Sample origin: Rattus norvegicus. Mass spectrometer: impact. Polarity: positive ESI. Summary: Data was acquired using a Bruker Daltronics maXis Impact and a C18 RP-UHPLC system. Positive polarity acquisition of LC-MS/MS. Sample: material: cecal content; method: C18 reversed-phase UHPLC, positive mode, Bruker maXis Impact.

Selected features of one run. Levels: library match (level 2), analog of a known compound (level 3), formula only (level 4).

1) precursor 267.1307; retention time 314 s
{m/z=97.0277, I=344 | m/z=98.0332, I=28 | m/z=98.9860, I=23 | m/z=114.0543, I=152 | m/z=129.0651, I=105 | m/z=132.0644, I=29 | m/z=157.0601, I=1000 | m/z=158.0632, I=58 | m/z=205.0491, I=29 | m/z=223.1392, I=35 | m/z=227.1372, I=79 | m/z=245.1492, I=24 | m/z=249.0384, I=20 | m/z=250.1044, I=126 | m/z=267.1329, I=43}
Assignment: Likely formula C11H20N2O4 ([M+Na]+, ion C11H20N2NaO4+). This ion alone may not settle the call. (p = 0.93).
Assigned peaks: 97.0277 C5H5O2+ loss of C6H15N2NaO2; 114.0543 C5H8NO2+ loss of C6H12NNaO2; 129.0651 C5H9N2O2+ loss of C6H11NaO2; 157.0601 C6H9N2O3+ loss of C5H11NaO; 227.1372 C11H19N2O3+ loss of HNaO; 250.1044 C11H17NNaO4+ loss of NH3; 267.1329 C11H20N2NaO4+ (precursor)

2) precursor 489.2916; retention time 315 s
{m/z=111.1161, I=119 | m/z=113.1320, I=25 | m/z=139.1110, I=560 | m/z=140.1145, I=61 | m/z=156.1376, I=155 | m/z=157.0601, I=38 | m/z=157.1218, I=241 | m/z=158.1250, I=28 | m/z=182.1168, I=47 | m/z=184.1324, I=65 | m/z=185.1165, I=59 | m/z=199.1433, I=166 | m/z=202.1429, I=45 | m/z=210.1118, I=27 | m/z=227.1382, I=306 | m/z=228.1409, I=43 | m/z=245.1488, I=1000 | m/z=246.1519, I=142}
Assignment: Ion formula C22H41N4O8+; adduct and structure open. (p = 0.92).
Assigned peaks: 111.1161 C8H15+; 139.1110 C9H15O+; 156.1376 C9H18NO+; 157.1218 C9H17O2+; 182.1168 C10H16NO2+; 184.1324 C10H18NO2+; 185.1165 C10H17O3+; 199.1433 C10H19N2O2+; 202.1429 C10H20NO3+; 227.1382 C11H19N2O3+; 245.1488 C11H21N2O4+

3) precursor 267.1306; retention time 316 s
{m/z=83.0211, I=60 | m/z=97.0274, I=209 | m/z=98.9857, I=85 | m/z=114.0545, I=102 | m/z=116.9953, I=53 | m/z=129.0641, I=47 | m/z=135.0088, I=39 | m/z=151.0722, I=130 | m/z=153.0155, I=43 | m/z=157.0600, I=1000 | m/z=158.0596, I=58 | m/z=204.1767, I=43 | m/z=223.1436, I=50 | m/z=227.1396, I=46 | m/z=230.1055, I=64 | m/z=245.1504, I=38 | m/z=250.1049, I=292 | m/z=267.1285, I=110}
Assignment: Likely formula C11H20N2O4 ([M+Na]+, ion C11H20N2NaO4+). This ion alone may not settle the call. (p = 0.93).
Assigned peaks: 97.0274 C5H5O2+ loss of C6H15N2NaO2; 114.0545 C5H8NO2+ loss of C6H12NNaO2; 151.0722 C7H12NaO2+ loss of C4H8N2O2; 153.0155 C5H6NaO4+ loss of C6H14N2; 157.0600 C6H9N2O3+ loss of C5H11NaO; 158.0596 C10H8NO+ loss of CH12NNaO3; 250.1049 C11H17NNaO4+ loss of NH3; 267.1285 C11H20N2NaO4+ (precursor)

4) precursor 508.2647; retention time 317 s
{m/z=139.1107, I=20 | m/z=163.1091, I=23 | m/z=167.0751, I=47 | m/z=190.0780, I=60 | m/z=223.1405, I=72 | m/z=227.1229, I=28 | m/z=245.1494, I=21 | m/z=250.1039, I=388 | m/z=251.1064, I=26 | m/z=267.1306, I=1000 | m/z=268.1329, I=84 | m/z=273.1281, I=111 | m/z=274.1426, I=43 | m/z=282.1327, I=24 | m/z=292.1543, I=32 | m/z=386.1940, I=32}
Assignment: No confident match or formula.

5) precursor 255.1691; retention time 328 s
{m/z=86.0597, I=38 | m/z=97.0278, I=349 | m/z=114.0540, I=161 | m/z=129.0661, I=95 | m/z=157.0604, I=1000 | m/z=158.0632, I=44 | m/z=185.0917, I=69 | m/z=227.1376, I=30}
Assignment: Likely formula C13H22N2O3 ([M+H]+, ion C13H23N2O3+). (p = 0.96).
Chance of each structure for C13H22N2O3 [M+H]+: 1,5-diethyl-5-pentan-2-yl-1,3-diazinane-2,4,6-trione, CCCC(C)C1(CC)C(=O)NC(=O)N(CC)C1=O: 0.13; 5,5-diethyl-1-pentan-3-yl-1,3-diazinane-2,4,6-trione, CCC(CC)N1C(=O)NC(=O)C(CC)(CC)C1=O: 0.04; not listed: 0.83
Assigned peaks: 97.0278 C5H5O2+ loss of C8H18N2O; 114.0540 C5H8NO2+ loss of C8H15NO; 129.0661 C5H9N2O2+ loss of C8H14O; 157.0604 C6H9N2O3+ loss of C7H14; 185.0917 C8H13N2O3+ loss of C5H10

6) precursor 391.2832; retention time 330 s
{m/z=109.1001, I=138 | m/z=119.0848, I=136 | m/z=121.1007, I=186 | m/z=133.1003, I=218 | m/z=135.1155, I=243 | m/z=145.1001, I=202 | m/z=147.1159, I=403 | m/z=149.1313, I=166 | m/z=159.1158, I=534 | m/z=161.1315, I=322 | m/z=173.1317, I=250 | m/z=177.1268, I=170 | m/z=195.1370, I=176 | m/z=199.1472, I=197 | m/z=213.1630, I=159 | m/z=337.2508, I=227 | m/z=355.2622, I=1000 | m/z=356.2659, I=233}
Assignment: Likely formula C24H38O4 ([M+H]+, ion C24H39O4+). (p = 0.81).
Chance of each structure: CC(CCC(=O)O)C1CCC2C3CC(=O)C4CC(O)CCC4(C)C3CCC12C as [M+H]+: 0.16; 3beta,7beta-Dihydroxychol-5-en-24-oic Acid, CC(CCC(=O)O)C1CCC2C3C(O)C=C4CC(O)CCC4(C)C3CCC12C as [M+H]+: 0.06; Muricholic acid, CC(CCC(=O)O)C1CCC2C3C(O)C(O)C4CC(O)CCC4(C)C3CCC12C as [M+H-H2O]+: 0.04; 12alpha-hydroxy-3-oxo-5beta-cholan-24-oate, CC(CCC(=O)O)C1CCC2C3CCC4CC(=O)CCC4(C)C3CC(O)C12C as [M+H]+: 0.04; not listed: 0.70
Assigned peaks: 109.1001 C8H13+; 119.0848 C9H11+; 121.1007 C9H13+; 133.1003 C10H13+; 135.1155 C10H15+; 145.1001 C11H13+; 147.1159 C11H15+; 149.1313 C11H17+; 159.1158 C12H15+; 161.1315 C12H17+; 173.1317 C13H17+; 177.1268 C12H17O+; 195.1370 C12H19O2+ loss of C12H20O2; 199.1472 C15H19+ loss of C9H20O4; 213.1630 C16H21+ loss of C8H18O4; 337.2508 C24H33O+ loss of 3 H2O; 355.2622 C24H35O2+ loss of 2 H2O

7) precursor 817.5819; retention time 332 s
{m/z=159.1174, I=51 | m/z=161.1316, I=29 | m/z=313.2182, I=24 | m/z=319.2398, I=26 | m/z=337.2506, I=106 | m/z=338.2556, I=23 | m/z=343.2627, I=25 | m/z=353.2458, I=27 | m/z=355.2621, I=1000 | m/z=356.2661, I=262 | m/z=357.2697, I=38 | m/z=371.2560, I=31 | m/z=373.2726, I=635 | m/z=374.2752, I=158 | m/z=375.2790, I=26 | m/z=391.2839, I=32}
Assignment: Ion formula C48H81O10+; adduct and structure open. (p = 1.00).
Chance of each structure for C24H40O5 [2M+H]+: cholic acid, CC(CCC(=O)O)C1CCC2C3C(O)CC4CC(O)CCC4(C)C3CC(O)C12C: 0.30; not listed: 0.70
Assigned peaks: 337.2506 C24H33O+; 355.2621 C24H35O2+; 373.2726 C24H37O3+

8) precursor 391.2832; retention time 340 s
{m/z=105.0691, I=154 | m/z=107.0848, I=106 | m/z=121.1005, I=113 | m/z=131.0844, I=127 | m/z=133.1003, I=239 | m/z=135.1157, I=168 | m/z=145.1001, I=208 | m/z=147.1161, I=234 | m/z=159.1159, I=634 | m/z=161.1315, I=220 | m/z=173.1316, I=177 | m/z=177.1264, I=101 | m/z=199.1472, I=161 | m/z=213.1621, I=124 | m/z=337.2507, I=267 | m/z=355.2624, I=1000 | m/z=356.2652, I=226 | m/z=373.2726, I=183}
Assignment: Ion formula C24H39O4+; adduct and structure open. (p = 1.00).
Assigned peaks: 105.0691 C8H9+; 107.0848 C8H11+; 121.1005 C9H13+; 131.0844 C10H11+; 133.1003 C10H13+; 135.1157 C10H15+; 145.1001 C11H13+; 147.1161 C11H15+; 159.1159 C12H15+; 161.1315 C12H17+; 173.1316 C13H17+; 177.1264 C12H17O+; 199.1472 C15H19+ loss of C9H20O4; 213.1621 C16H21+ loss of C8H18O4; 337.2507 C24H33O+ loss of 3 H2O; 355.2624 C24H35O2+ loss of 2 H2O; 373.2726 C24H37O3+ loss of H2O

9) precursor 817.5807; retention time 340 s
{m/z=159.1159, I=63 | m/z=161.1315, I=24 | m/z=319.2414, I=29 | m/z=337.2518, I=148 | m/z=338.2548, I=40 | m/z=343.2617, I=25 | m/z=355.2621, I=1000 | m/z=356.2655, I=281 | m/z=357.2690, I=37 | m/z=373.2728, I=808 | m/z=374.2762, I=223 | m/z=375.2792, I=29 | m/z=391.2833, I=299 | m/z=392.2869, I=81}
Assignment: Ion formula C48H81O10+; adduct and structure open. Likely class: Steroids and steroid derivatives. (p = 1.00).
Chance of each structure for C24H40O5 [2M+H]+: cholic acid, CC(CCC(=O)O)C1CCC2C3C(O)CC4CC(O)CCC4(C)C3CC(O)C12C: 0.30; not listed: 0.70
Assigned peaks: 159.1159 C12H15+; 337.2518 C24H33O+; 355.2621 C24H35O2+; 373.2728 C24H37O3+; 391.2833 C24H39O4+

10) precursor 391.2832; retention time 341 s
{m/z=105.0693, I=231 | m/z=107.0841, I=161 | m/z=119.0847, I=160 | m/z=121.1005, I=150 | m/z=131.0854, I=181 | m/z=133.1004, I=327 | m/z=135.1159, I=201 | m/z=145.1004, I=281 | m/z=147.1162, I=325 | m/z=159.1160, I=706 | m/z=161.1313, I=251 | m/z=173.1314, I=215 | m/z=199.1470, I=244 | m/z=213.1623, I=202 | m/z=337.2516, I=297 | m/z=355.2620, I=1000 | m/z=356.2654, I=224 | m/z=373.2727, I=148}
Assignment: Ion formula C24H39O4+; adduct and structure open. (p = 1.00).
Assigned peaks: 105.0693 C8H9+; 107.0841 C8H11+; 119.0847 C9H11+; 121.1005 C9H13+; 131.0854 C10H11+; 133.1004 C10H13+; 135.1159 C10H15+; 145.1004 C11H13+; 147.1162 C11H15+; 159.1160 C12H15+; 161.1313 C12H17+; 173.1314 C13H17+; 199.1470 C15H19+ loss of C9H20O4; 213.1623 C16H21+ loss of C8H18O4; 337.2516 C24H33O+ loss of 3 H2O; 355.2620 C24H35O2+ loss of 2 H2O; 373.2727 C24H37O3+ loss of H2O

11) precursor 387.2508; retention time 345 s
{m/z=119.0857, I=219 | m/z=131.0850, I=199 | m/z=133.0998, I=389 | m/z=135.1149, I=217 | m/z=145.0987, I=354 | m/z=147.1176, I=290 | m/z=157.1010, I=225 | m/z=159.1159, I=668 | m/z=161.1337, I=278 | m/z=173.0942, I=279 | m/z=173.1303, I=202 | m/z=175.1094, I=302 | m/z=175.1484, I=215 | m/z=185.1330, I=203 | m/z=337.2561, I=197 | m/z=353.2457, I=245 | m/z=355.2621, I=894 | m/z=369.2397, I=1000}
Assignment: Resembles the [M+H]+ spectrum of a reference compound (CC(CCC(=O)O)C1CCC2C3C(O)CC4CC(=O)CCC4(C)C3CCC12C, m/z 391.2843); the precursor differs by -H4. That gives C24H34O4 ([M+H]+). Treat the relationship as a lead only.
Assigned peaks: 119.0857 C9H11+; 131.0850 C10H11+; 133.0998 C10H13+; 157.1010 C12H13+; 159.1159 C12H15+; 173.0942 C12H13O+; 175.1484 C13H19+; 369.2397 C24H33O3+ loss of H2O

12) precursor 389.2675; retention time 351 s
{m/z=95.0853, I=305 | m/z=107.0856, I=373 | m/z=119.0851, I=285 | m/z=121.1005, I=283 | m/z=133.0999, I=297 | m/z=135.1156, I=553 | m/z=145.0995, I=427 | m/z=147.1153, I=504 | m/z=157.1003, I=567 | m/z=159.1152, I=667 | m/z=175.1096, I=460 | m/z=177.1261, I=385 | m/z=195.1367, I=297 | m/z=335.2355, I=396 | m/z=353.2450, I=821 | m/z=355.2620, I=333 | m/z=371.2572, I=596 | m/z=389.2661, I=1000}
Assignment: Ion formula C24H37O4+; adduct and structure open. (p = 1.00).
Assigned peaks: 95.0853 C7H11+; 107.0856 C8H11+; 119.0851 C9H11+; 121.1005 C9H13+; 133.0999 C10H13+; 135.1156 C10H15+; 145.0995 C11H13+; 147.1153 C11H15+; 157.1003 C12H13+; 159.1152 C12H15+; 177.1261 C12H17O+; 195.1367 C12H19O2+ loss of C12H18O2; 335.2355 C24H31O+ loss of 3 H2O; 353.2450 C24H33O2+ loss of 2 H2O; 371.2572 C24H35O3+ loss of H2O; 389.2661 C24H37O4+ (precursor)

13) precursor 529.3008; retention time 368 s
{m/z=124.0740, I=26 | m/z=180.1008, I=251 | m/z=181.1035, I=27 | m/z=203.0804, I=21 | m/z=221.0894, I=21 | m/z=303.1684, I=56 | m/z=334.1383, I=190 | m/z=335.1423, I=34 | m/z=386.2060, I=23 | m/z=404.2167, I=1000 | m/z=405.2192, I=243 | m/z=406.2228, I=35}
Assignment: Unknown.

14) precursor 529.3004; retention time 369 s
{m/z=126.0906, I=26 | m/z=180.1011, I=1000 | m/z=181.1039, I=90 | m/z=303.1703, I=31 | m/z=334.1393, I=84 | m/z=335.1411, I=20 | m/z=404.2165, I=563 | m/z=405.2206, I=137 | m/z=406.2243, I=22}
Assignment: Unknown.

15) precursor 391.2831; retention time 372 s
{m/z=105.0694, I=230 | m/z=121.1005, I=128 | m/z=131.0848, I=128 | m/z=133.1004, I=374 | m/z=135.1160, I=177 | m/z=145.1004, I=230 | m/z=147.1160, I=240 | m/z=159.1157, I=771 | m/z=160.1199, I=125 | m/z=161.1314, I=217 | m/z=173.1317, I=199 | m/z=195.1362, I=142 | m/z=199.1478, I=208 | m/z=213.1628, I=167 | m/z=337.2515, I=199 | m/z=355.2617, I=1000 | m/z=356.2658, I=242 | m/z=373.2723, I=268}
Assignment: Ion formula C24H39O4+; adduct and structure open. May be an in-source fragment. (p = 1.00).
Assigned peaks: 105.0694 C8H9+; 121.1005 C9H13+; 131.0848 C10H11+; 133.1004 C10H13+; 135.1160 C10H15+; 145.1004 C11H13+; 147.1160 C11H15+; 159.1157 C12H15+; 161.1314 C12H17+; 173.1317 C13H17+; 195.1362 C12H19O2+ loss of C12H20O2; 199.1478 C15H19+ loss of C9H20O4; 213.1628 C16H21+ loss of C8H18O4; 337.2515 C24H33O+ loss of 3 H2O; 355.2617 C24H35O2+ loss of 2 H2O; 373.2723 C24H37O3+ loss of H2O

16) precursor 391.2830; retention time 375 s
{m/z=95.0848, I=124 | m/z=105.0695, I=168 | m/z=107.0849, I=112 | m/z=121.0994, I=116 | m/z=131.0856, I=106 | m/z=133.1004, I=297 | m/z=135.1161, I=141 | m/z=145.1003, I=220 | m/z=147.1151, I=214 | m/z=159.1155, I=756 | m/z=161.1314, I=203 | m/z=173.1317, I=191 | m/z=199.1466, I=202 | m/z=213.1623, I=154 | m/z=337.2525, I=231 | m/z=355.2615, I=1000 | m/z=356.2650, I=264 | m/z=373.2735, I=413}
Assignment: Ion formula C24H39O4+; adduct and structure open. May be an in-source fragment. (p = 1.00).
Assigned peaks: 95.0848 C7H11+; 105.0695 C8H9+; 107.0849 C8H11+; 131.0856 C10H11+; 133.1004 C10H13+; 135.1161 C10H15+; 145.1003 C11H13+; 159.1155 C12H15+; 161.1314 C12H17+; 173.1317 C13H17+; 199.1466 C15H19+ loss of C9H20O4; 213.1623 C16H21+ loss of C8H18O4; 337.2525 C24H33O+ loss of 3 H2O; 355.2615 C24H35O2+ loss of 2 H2O; 373.2735 C24H37O3+ loss of H2O

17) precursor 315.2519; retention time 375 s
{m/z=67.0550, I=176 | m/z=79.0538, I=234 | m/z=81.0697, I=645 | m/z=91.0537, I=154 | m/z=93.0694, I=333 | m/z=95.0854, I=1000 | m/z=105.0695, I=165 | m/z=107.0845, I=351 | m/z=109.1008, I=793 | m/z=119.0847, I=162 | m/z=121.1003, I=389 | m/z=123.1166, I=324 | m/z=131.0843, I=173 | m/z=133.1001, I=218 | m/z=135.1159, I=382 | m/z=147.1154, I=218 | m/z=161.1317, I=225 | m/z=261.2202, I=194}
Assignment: Likely formula C18H34O4 ([M+H]+, ion C18H35O4+). (p = 0.88).
Chance of each structure for C18H34O4 [M+H]+: 18-hydroxy-(9,10)-epoxy-octadecanoate, O=C(O)CCCCCCCC1OC1CCCCCCCCO: 0.11; not listed: 0.89
Assigned peaks: 79.0538 C6H7+; 81.0697 C6H9+; 91.0537 C7H7+; 93.0694 C7H9+; 95.0854 C7H11+; 105.0695 C8H9+; 107.0845 C8H11+; 109.1008 C8H13+; 119.0847 C9H11+ loss of C9H24O4; 121.1003 C9H13+ loss of C9H22O4; 123.1166 C9H15+ loss of C9H20O4; 131.0843 C10H11+ loss of C8H24O4; 133.1001 C10H13+ loss of C8H22O4; 135.1159 C10H15+ loss of C8H20O4; 147.1154 C11H15+ loss of C7H20O4; 161.1317 C12H17+ loss of C6H18O4; 261.2202 C18H29O+ loss of 3 H2O

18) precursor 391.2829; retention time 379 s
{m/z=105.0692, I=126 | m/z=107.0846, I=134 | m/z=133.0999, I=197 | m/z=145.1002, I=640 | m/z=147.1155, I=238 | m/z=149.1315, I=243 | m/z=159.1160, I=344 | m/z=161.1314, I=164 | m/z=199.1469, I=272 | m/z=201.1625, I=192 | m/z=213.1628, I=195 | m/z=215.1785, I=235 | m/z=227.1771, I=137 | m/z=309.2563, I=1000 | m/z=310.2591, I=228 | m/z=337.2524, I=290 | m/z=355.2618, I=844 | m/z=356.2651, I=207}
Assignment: [M+H]+ of 12-Ketolithocholic acid (C24H38O4); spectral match. CC(CCC(=O)O)C1CCC2C3CCC4CC(O)CCC4(C)C3CC(=O)C12C.
Assigned peaks: 105.0692 C8H9+; 107.0846 C8H11+; 133.0999 C10H13+; 145.1002 C11H13+; 147.1155 C11H15+; 149.1315 C11H17+; 159.1160 C12H15+; 161.1314 C12H17+; 199.1469 C15H19+ loss of C9H20O4; 201.1625 C15H21+ loss of C9H18O4; 213.1628 C16H21+ loss of C8H18O4; 215.1785 C16H23+ loss of C8H16O4; 227.1771 C17H23+ loss of C7H16O4; 309.2563 C23H33+ loss of CH6O4; 337.2524 C24H33O+ loss of 3 H2O; 355.2618 C24H35O2+ loss of 2 H2O

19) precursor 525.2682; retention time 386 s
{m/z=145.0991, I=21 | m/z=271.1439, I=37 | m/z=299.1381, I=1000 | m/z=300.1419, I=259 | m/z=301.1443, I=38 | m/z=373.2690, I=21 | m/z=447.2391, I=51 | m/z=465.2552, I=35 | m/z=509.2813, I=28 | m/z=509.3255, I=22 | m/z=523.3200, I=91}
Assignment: No annotation.

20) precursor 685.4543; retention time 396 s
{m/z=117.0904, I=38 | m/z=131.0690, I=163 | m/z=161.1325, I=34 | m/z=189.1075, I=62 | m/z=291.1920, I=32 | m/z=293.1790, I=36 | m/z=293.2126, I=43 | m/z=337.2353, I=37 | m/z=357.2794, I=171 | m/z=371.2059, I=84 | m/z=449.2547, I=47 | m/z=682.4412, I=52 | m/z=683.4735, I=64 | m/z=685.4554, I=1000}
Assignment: Unassigned.

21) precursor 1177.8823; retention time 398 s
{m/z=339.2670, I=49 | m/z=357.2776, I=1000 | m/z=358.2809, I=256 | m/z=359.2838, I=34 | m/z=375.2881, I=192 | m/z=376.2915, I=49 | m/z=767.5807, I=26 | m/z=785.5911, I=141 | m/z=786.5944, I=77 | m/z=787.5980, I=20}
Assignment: Not annotated.

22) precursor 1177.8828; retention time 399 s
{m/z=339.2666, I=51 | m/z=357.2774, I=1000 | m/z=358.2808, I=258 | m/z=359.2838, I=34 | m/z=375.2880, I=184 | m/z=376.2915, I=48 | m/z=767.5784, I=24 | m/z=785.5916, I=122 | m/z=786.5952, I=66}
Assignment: Not annotated.

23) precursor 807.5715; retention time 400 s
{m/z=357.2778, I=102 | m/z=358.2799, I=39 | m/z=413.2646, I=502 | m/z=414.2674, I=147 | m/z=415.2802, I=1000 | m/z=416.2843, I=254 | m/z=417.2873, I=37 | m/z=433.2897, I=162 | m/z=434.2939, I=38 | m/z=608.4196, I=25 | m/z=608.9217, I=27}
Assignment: Ion formula C48H80NaO8+; adduct and structure open. (p = 1.00).
Assigned peaks: 357.2778 C24H37O2+

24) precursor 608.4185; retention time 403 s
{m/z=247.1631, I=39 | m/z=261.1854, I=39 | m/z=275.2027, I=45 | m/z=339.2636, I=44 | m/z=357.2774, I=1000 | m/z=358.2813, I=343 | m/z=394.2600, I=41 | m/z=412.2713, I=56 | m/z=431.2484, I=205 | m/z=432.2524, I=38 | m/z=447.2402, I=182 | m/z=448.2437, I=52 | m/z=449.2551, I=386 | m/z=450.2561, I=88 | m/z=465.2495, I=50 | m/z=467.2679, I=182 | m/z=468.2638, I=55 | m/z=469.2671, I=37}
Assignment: No confident match or formula.

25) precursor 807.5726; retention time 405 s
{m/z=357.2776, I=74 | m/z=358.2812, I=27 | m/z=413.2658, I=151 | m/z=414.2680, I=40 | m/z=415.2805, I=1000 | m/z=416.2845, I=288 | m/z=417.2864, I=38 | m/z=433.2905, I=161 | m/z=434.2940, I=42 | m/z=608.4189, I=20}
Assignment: Ion formula C48H80NaO8+; adduct and structure open. (p = 1.00).
Assigned peaks: 357.2776 C24H37O2+

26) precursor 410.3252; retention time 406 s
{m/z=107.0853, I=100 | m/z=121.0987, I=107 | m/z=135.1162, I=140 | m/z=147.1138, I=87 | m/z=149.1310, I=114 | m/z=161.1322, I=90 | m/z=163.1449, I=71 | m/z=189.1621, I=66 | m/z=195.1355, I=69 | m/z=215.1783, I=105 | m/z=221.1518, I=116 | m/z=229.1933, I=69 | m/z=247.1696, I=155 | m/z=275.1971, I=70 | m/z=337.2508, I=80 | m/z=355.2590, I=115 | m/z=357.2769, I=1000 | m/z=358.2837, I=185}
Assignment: Ion formula C24H44NO4+; adduct and structure open. (p = 1.00).
Assigned peaks: 107.0853 C8H11+; 135.1162 C10H15+; 149.1310 C11H17+; 161.1322 C12H17+; 189.1621 C14H21+; 215.1783 C16H23+ loss of C8H21NO4; 221.1518 C14H21O2+ loss of C10H23NO2; 357.2769 C24H37O2+ loss of 2 H2O + NH3; 358.2837 C24H38O2+•

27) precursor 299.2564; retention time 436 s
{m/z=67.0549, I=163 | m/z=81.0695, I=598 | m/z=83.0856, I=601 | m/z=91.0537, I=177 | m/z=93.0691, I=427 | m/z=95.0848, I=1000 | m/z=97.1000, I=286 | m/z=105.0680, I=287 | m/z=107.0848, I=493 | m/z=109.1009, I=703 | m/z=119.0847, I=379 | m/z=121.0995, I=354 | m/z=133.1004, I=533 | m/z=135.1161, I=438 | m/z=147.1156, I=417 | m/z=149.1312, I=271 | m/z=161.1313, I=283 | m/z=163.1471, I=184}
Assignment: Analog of FA 18:2; mass difference +18.0106, +H2O. That gives C18H35O3+. Likely change: water added: a hydrated form, or a less dehydrated ion of the same compound. The scaffold is a hypothesis.
Assigned peaks: 67.0549 C5H7+; 81.0695 C6H9+; 83.0856 C6H11+; 91.0537 C7H7+; 93.0691 C7H9+; 95.0848 C7H11+; 97.1000 C7H13+; 107.0848 C8H11+ loss of C10H24O3; 109.1009 C8H13+ loss of C10H22O3; 119.0847 C9H11+ loss of C9H24O3; 133.1004 C10H13+ loss of C8H22O3; 135.1161 C10H15+ loss of C8H20O3; 147.1156 C11H15+ loss of C7H20O3; 149.1312 C11H17+ loss of C7H18O3; 161.1313 C12H17+ loss of C6H18O3; 163.1471 C12H19+ loss of C6H16O3

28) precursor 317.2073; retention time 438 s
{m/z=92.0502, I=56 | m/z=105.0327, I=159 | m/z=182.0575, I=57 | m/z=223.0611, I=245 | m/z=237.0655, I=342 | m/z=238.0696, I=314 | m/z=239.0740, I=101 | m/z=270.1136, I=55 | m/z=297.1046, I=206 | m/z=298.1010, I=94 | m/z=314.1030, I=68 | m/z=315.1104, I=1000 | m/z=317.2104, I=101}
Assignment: Unknown.

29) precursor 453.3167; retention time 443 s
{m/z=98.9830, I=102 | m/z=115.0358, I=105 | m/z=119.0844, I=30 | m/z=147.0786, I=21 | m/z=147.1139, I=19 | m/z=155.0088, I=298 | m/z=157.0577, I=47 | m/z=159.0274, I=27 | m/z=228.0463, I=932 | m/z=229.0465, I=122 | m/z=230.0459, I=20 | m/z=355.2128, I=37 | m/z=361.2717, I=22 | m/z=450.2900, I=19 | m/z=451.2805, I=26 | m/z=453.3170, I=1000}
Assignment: Not annotated.
